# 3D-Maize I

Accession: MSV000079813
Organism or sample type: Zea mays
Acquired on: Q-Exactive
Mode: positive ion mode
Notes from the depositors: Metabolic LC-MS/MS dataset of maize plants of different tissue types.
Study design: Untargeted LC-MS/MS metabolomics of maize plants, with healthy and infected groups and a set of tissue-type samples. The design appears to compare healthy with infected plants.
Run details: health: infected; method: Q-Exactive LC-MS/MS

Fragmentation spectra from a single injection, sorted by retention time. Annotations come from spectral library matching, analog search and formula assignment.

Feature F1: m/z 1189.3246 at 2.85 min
85.0289 152 C4H5O2+
287.0546 123 C15H11O6+
299.0548 659 C16H11O6+
300.0585 110
311.0546 67 C17H11O6+
325.0708 77 C18H13O6+
327.0498 57 C17H11O7+
329.0653 179 C17H13O7+
339.0863 187 C19H15O6+
353.0654 93 C19H13O7+
367.0811 269 C20H15O7+
368.0836 52
369.0588 57
385.0918 66 C20H17O8+
395.0760 770 C21H15O8+
396.0792 186
413.0865 999 C21H17O9+
414.0898 215
431.0971 858 C21H19O10+
432.1003 202
449.1076 711 C21H21O11+
450.1109 165
ID: Composition C54H61O30+; not identified further. Likely class: Flavonoids.

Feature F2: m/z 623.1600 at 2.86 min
83.0497 121 C5H7O+
85.0290 450 C4H5O2+
111.0443 138 C6H7O2+
129.0547 136 C6H9O3+
157.0495 422 C7H9O4+
175.0600 107 C7H11O5+
287.0548 999 C15H11O6+
288.0581 200
299.0548 408 C16H11O6+
300.0583 91
323.0550 80 C18H11O6+
329.0652 220 C17H13O7+
353.0651 83 C19H13O7+
367.0810 174 C20H15O7+
379.0808 99 C21H15O7+
393.0966 228 C22H17O7+
395.0757 383 C21H15O8+
396.0790 103
411.1080 99 C22H19O8+
413.0864 402 C21H17O9+
414.0896 112
431.0971 243 C21H19O10+
ID: Likely formula C28H30O16 ([M+H]+, ion C28H31O16+).

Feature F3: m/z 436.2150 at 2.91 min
81.0705 92 C6H9+
85.0291 31
93.0704 84 C7H9+
105.0187 36
107.0860 67 C8H11+
127.0392 36
135.1169 219 C10H15+
149.0233 37
153.1274 999 C10H17O+
154.1308 142
ID: Likely formula C19H30O10 ([M+NH4]+, ion C19H34NO10+).

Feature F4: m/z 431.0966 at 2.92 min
287.0548 170 C15H11O6+
299.0548 999 C16H11O6+
300.0585 227
311.0548 154 C17H11O6+
313.0699 140 C17H13O6+
323.0547 151
325.0702 273 C18H13O6+
327.0495 63 C17H11O7+
329.0652 329 C17H13O7+
339.0491 75
339.0866 201 C19H15O6+ (C2H4O4 lost)
353.0653 228 C19H13O7+ (C2H6O3 lost)
367.0810 322 C20H15O7+ (CH2O2 + H2O lost)
368.0842 94
369.0582 87
379.0806 66
395.0759 486 C21H15O8+ (2 H2O lost)
396.0791 144
397.0904 102
413.0864 363 C21H17O9+ (H2O lost)
414.0898 113
431.0966 71 precursor
ID: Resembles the [M+H-H2O]+ spectrum of a known compound (O=C1c2c(O)cc(O)cc2OC(c2ccc(O)c(OC3OC(CO)C(O)C(O)C3O)c2)C1O, m/z 449.1078); the precursor differs by -H2O. Ion formula C21H19O10+. The link is tentative. May be an in-source fragment of F2.

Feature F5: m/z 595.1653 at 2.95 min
85.0289 320 C4H5O2+
129.0547 92 C6H9O3+
287.0546 182 C15H11O6+
299.0547 842 C16H11O6+
300.0581 176
311.0547 119 C17H11O6+
313.0698 93 C17H13O6+
323.0542 121 C18H11O6+
325.0702 170 C18H13O6+
329.0652 210 C17H13O7+
339.0865 154 C19H15O6+
353.0651 148 C19H13O7+
367.0808 342 C20H15O7+
368.0843 93
369.0585 93
395.0758 767
396.0793 198
413.0862 999 C21H17O9+
414.0897 286
431.0968 882 C21H19O10+
432.1003 243
449.1073 258 C21H21O11+
ID: Composition C27H31O15+; not identified further.

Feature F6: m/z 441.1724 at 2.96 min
193.1197 48 C10H18NaO2+
203.0561 28 C8H11O6+
245.0630 58 C8H14NaO7+
289.0528 98 C9H14NaO9+
355.1725 154 C16H28NaO7+ (C3H2O3 lost)
356.1824 34
383.1558 35
397.1831 653 C18H30NaO8+ (CO2 lost)
398.1866 179
399.1981 29
441.1718 999 precursor
ID: Likely formula C19H30O10 ([M+Na]+, ion C19H30NaO10+).

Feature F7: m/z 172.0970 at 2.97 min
83.0497 32
86.0606 35
87.0446 999 C4H7O2+ (C4H7NO lost)
88.0480 47
89.0714 56
100.1126 64 C6H14N+ (C2O3 lost)
101.0601 46 C5H9O2+ (C3H5NO lost)
111.0443 71 C6H7O2+ (C2H7NO lost)
128.1435 48
129.0545 45 C6H9O3+ (C2H5N lost)
150.0144 31
155.0701 66 C8H11O3+ (NH3 lost)
172.0968 244 precursor
ID: Composition C8H14NO3+; not identified further.

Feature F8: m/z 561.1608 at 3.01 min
85.0290 394 C4H5O2+
129.0547 96 C6H9O3+
271.0596 127 C15H11O5+
283.0600 874 C16H11O5+
284.0636 175
295.0597 119 C17H11O5+
297.0753 121 C17H13O5+
307.0599 173 C18H11O5+
309.0746 157
313.0705 391 C17H13O6+
323.0920 195 C19H15O5+
325.0696 102
337.0705 238 C19H13O6+
351.0862 340 C20H15O6+
353.0652 415 C19H13O7+
354.0690 114
379.0813 675 C21H15O7+
380.0844 183
397.0918 999 C21H17O8+
398.0950 290
415.1023 605 C21H19O9+
416.1062 170
ID: [M+H]+ of C27H28O13: cassiaoccidentalin A, CC1OC(c2c(O)cc3oc(-c4ccc(O)cc4)cc(=O)c3c2O)C(OC2OC(C)C(O)C(O)C2O)C(=O)C1O, or an isomer much like it. Likely class: Flavonoids.
Chance of each structure for C27H28O13 [M+H]+: 0.17 cassiaoccidentalin A, CC1OC(c2c(O)cc3oc(-c4ccc(O)cc4)cc(=O)c3c2O)C(OC2OC(C)C(O)C(O)C2O)C(=O)C1O | 0.04 CC1OC(c2c(O)cc(O)c3c(=O)cc(-c4ccc(O)cc4)oc23)C(OC2OC(C)C(O)C(O)C2O)C(=O)C1O | 0.79 none of these

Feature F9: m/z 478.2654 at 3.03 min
81.0705 187 C6H9+
85.0290 905 C4H5O2+
87.0082 378 C3H3O3+
97.0289 370 C5H5O2+
97.0652 129 C6H9O+
99.0445 145 C5H7O2+
105.0186 999 C3H5O4+
109.0288 533 C6H5O2+
111.1171 359 C8H15+
121.1015 207 C9H13+
125.0962 131 C8H13O+
127.0391 953 C6H7O3+
137.1325 198 C10H17+
139.1118 552 C9H15O+
145.0496 327 C6H9O4+
177.1638 660 C13H21+
195.1744 955 C13H23O+
196.1780 158
213.0395 165 C9H9O6+
213.1849 661 C13H25O2+
231.0499 309 C9H11O7+
288.0580 261
ID: Likely formula C22H36O10 ([M+NH4]+, ion C22H40NO10+).

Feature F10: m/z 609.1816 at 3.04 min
85.0290 169
287.0546 122 C15H11O6+
299.0547 650
300.0581 127
315.0496 665
316.0529 140
325.0702 93
327.0499 102
329.0651 173 C17H13O7+
339.0862 347 C19H15O6+
367.0809 532 C20H15O7+
368.0846 129
395.0760 999
396.0792 283
409.0916 182
413.0865 573 C21H17O9+
414.0899 148
427.1021 266
431.0969 319 C21H19O10+
432.1006 99
445.1126 150 C22H21O10+
463.1230 103 C22H23O11+
ID: C28H32O15, [M+H]+: Diosmin or an isomer (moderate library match). COc1ccc(-c2cc(=O)c3c(O)cc(OC4OC(COC5OC(C)C(O)C(O)C5O)C(O)C(O)C4O)cc3o2)cc1O. Belongs to Phenylpropanoids and polyketides / Flavonoids.

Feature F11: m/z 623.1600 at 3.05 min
85.0289 145 C4H5O2+
129.0547 290 C6H9O3+
287.0547 436 C15H11O6+
299.0547 988 C16H11O6+
300.0581 210
311.0547 128 C17H11O6+
313.0696 97
323.0549 145 C18H11O6+
325.0702 148 C18H13O6+
329.0651 233 C17H13O7+
339.0866 194 C19H15O6+
353.0648 163 C19H13O7+
367.0811 370 C20H15O7+
368.0844 102
369.0585 94
395.0759 807 C21H15O8+
396.0790 223
413.0864 999 C21H17O9+
414.0898 299
431.0970 549 C21H19O10+
432.1004 162
449.1076 109 C21H21O11+
ID: Likely formula C28H30O16 ([M+H]+, ion C28H31O16+).

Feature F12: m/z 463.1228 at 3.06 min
287.0547 147 C15H11O6+
299.0547 999 C16H11O6+
300.0585 214
311.0552 115 C17H11O6+
313.0758 121 C10H17O11+
315.0494 533 C16H11O7+
316.0529 115
325.0762 139 C11H17O11+
327.0498 121 C17H11O7+
329.0652 236 C17H13O7+
339.0526 114
339.0923 353
353.0714 97
367.0810 440 C20H15O7+ (C2H8O4 lost)
368.0843 123
395.0758 792 C21H15O8+ (CH8O3 lost)
396.0795 243
409.0915 110 C22H17O8+ (3 H2O lost)
413.0864 467 C21H17O9+ (CH6O2 lost)
414.0895 130
427.1025 130 C22H19O9+ (2 H2O lost)
431.0967 105 C21H19O10+ (CH4O lost)
ID: Composition C22H23O11+; not identified further.

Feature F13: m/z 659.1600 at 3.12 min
156.1396 79
170.0830 80
299.0592 167 C7H16NaO11+
321.0420 175
327.0543 63 C8H16NaO12+
329.0707 74
331.0877 248 C10H19O12+
333.0419 208
349.0368 210
351.0522 100 C19H11O7+
379.0471 76 C20H11O8+
381.0655 215
395.0815 70
398.1681 203
413.0898 86
435.0780 216
453.0788 649 C21H18NaO10+
454.0906 197
497.1184 220
641.1600 268
642.1657 63
659.1570 999 precursor
ID: Likely formula C29H32O16 ([M+Na]+, ion C29H32NaO16+). Likely class: Flavonoids.

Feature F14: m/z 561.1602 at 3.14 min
85.0289 361 C4H5O2+
271.0598 167 C15H11O5+
283.0598 999 C16H11O5+
284.0633 205
295.0598 170 C17H11O5+
297.0753 123 C17H13O5+
307.0598 173 C18H11O5+
309.0751 258 C18H13O5+
313.0701 350 C17H13O6+
323.0912 195 C19H15O5+
337.0701 394 C19H13O6+
351.0859 406 C20H15O6+
352.0894 120
353.0634 117
379.0810 814 C21H15O7+
380.0844 230
381.0958 204 C21H17O7+
397.0915 963 C21H17O8+
398.0949 264
415.1021 682 C21H19O9+
416.1053 199
417.1170 196 C21H21O9+
ID: [M+H]+ of C27H28O13: cassiaoccidentalin A, CC1OC(c2c(O)cc3oc(-c4ccc(O)cc4)cc(=O)c3c2O)C(OC2OC(C)C(O)C(O)C2O)C(=O)C1O, or an isomer much like it. Likely class: Flavonoids.
Chance of each structure for C27H28O13 [M+H]+: 0.17 cassiaoccidentalin A, CC1OC(c2c(O)cc3oc(-c4ccc(O)cc4)cc(=O)c3c2O)C(OC2OC(C)C(O)C(O)C2O)C(=O)C1O | 0.04 CC1OC(c2c(O)cc(O)c3c(=O)cc(-c4ccc(O)cc4)oc23)C(OC2OC(C)C(O)C(O)C2O)C(=O)C1O | 0.79 none of these

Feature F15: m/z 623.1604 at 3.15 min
85.0290 121 C4H5O2+
129.0547 304 C6H9O3+
287.0548 198 C15H11O6+
299.0548 999 C16H11O6+
300.0584 229
311.0551 111 C17H11O6+
313.0701 106 C17H13O6+
323.0544 112 C18H11O6+
325.0703 147 C18H13O6+
329.0652 337 C17H13O7+
330.0687 109
339.0859 287 C19H15O6+
353.0647 172 C19H13O7+
354.0683 100
367.0811 365 C20H15O7+
395.0759 866 C21H15O8+
396.0788 218
413.0865 911 C21H17O9+
414.0889 253
431.0971 418 C21H19O10+
432.1000 132
449.1071 117 C21H21O11+
ID: Likely formula C28H30O16 ([M+H]+, ion C28H31O16+).

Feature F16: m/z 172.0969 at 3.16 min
83.0497 46 C5H7O+ (C3H7NO2 lost)
86.0607 33
87.0446 999 C4H7O2+ (C4H7NO lost)
88.0480 57
89.0714 54
100.1125 75 C6H14N+ (C2O3 lost)
101.0600 35
111.0444 64 C6H7O2+ (C2H7NO lost)
128.1437 39
129.0547 44 C6H9O3+ (C2H5N lost)
148.9772 33
155.0704 69 C8H11O3+ (NH3 lost)
172.0968 265 precursor
ID: Composition C8H14NO3+; not identified further.

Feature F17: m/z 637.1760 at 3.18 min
83.0497 124 C5H7O+
85.0290 302 C4H5O2+
111.0444 118 C6H7O2+
129.0547 125 C6H9O3+
157.0495 252 C7H9O4+
287.0548 114 C15H11O6+
299.0548 595 C16H11O6+
300.0583 120
315.0497 657 C16H11O7+
316.0533 127
327.0500 115 C17H11O7+
329.0653 185 C17H13O7+
339.0863 316 C19H15O6+
367.0811 442 C20H15O7+
368.0846 120
395.0761 999 C21H15O8+
396.0793 253
409.0918 141 C22H17O8+
413.0866 520 C21H17O9+
414.0900 145
427.1030 141 C22H19O9+
431.0971 249 C21H19O10+
ID: Likely formula C29H32O16 ([M+H]+, ion C29H33O16+).

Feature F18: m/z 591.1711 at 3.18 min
85.0290 351 C4H5O2+
301.0706 174 C16H13O6+
313.0703 999 C17H13O6+
314.0740 187
325.0703 161 C18H13O6+
327.0854 109 C18H15O6+
337.0702 133 C19H13O6+
339.0859 234 C19H15O6+
343.0810 487 C18H15O7+
353.1021 151 C20H17O6+
367.0810 499 C20H15O7+
381.0965 350 C21H17O7+
393.0967 219 C22H17O7+
409.0916 623 C22H17O8+
410.0948 183
411.1071 438 C22H19O8+
427.1021 822 C22H19O9+
428.1054 250
429.1166 125
445.1128 557 C22H21O10+
446.1162 160
447.1282 382 C22H23O10+
ID: Likely formula C28H30O14 ([M+H]+, ion C28H31O14+).
Chance of each structure for C28H30O14 [M+H]+: 0.13 COc1cc(-c2cc(=O)c3c(O)c(C4OC(C)C(O)C(=O)C4OC4OC(C)C(O)C(O)C4O)c(O)cc3o2)ccc1O (in silico) | 0.87 none of these

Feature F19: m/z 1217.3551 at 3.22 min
85.0298 121
287.0543 82 C15H11O6+
299.0548 442 C16H11O6+
300.0579 87
311.0604 48 C10H15O11+
315.0505 76 C16H11O7+
325.0754 48
327.0546 65
329.0649 116 C17H13O7+
339.0858 264 C19H15O6+
340.0957 61
353.0644 70
367.0804 227 C20H15O7+
368.0914 45
385.0994 46 C13H21O13+
395.0762 697 C21H15O8+
396.0804 177
413.0866 722 C21H17O9+
414.0894 150
431.0972 999 C21H19O10+
432.1003 185
463.1237 213 C22H23O11+
ID: Composition C56H65O30+; not identified further.

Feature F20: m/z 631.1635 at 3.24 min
85.0290 92 C4H5O2+
127.0389 65 C6H7O3+
155.0361 57
315.0862 334
316.0956 72
321.0370 187 C16H10NaO6+
333.0366 208 C17H10NaO6+
349.0317 226 C17H10NaO7+
350.0377 79
351.0476 118 C17H12NaO7+
379.0420 61 C18H12NaO8+
381.0585 139 C18H14NaO8+
435.0688 334 C21H16NaO9+
436.0722 96
453.0787 731 C21H18NaO10+
454.0834 251
469.1133 648
470.1168 234
497.1154 54
599.1371 348 C27H28NaO14+ (CH4O lost)
600.1416 129
631.1631 999 precursor
ID: Likely formula C28H32O15 ([M+Na]+, ion C28H32NaO15+).

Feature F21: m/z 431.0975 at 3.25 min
81.0713 112
155.0703 671 C8H11O3+
173.0812 122
217.1102 97
269.1792 106
287.0556 155 C15H11O6+
299.0547 999 C16H11O6+
300.0583 260
311.0593 105
313.0764 239
323.0559 172 C18H11O6+
325.0699 221 C18H13O6+
329.0659 285 C17H13O7+
339.0918 261
353.0650 308 C19H13O7+ (C2H6O3 lost)
367.0813 272 C20H15O7+ (CH2O2 + H2O lost)
368.0915 119 C20H16O7+•
379.0795 131
395.0764 652 C21H15O8+ (2 H2O lost)
396.0799 137
397.0985 120
413.0864 394 C21H17O9+ (H2O lost)
ID: Composition C21H19O10+; not identified further. Likely class: Flavonoids. Possibly formed in the source.

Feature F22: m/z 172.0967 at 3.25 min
87.0446 999 C4H7O2+ (C4H7NO lost)
88.0479 47
89.0715 44
100.1125 65 C6H14N+ (C2O3 lost)
111.0444 56 C6H7O2+ (C2H7NO lost)
128.1435 42
129.0547 31
131.0856 164
145.1012 52
155.0703 57 C8H11O3+ (NH3 lost)
158.1090 45
172.0968 245 precursor
ID: Composition C8H14NO3+; not identified further.

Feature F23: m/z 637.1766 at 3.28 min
85.0290 194 C4H5O2+
129.0548 194 C6H9O3+
175.0414 236
207.0651 361 C11H11O4+
287.0543 179 C15H11O6+
299.0547 943 C16H11O6+
300.0580 178
313.0696 333
315.0493 541 C16H11O7+
329.0651 328 C17H13O7+
339.0920 345 C12H19O11+
367.0811 512 C20H15O7+
368.0849 145
395.0759 999 C21H15O8+
396.0790 276
409.0915 380 C22H17O8+
413.0866 602 C21H17O9+
414.0893 189
427.1021 322 C22H19O9+
431.0971 206 C21H19O10+
445.1133 136 C22H21O10+
459.0919 165 C22H19O11+
ID: Likely formula C29H32O16 ([M+H]+, ion C29H33O16+).

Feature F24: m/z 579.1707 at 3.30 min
85.0290 637 C4H5O2+
283.0594 159 C16H11O5+
299.0544 507 C16H11O6+
300.0584 277
325.0689 241
326.0745 179
329.0649 552 C17H13O7+
330.0708 207
351.0915 150 C13H19O11+
353.0647 667 C19H13O7+
354.0684 288
379.0811 576
380.0882 161 C21H16O7+•
395.0821 143 C14H19O13+
396.0879 210
397.0906 999 C21H17O8+
398.0933 265
414.0905 280
415.0995 439
432.1097 148
433.1111 682
434.1137 251
ID: Likely formula C27H30O14 ([M+H]+, ion C27H31O14+).

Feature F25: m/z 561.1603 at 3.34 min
85.0298 444
283.0597 402 C16H11O5+
295.0600 561 C17H11O5+
307.0605 519 C18H11O5+
321.0763 354 C19H13O5+
325.0703 629 C18H13O6+
337.0692 659
349.0706 674 C20H13O6+
351.0848 377
353.0648 339 C19H13O7+
375.0862 465
379.0803 821 C21H15O7+
387.0861 402
397.0907 426 C21H17O8+
405.0961 794
439.1052 362 C23H19O9+
463.1029 469 C25H19O9+ (C2H10O4 lost)
481.1131 999 C25H21O10+ (C2H8O3 lost)
482.1178 404
489.1180 403 C27H21O9+ (H8O4 lost)
507.1280 742 C27H23O10+ (3 H2O lost)
525.1381 785 C27H25O11+ (2 H2O lost)
ID: Likely formula C27H28O13 ([M+H]+, ion C27H29O13+). Likely class: Flavonoids.
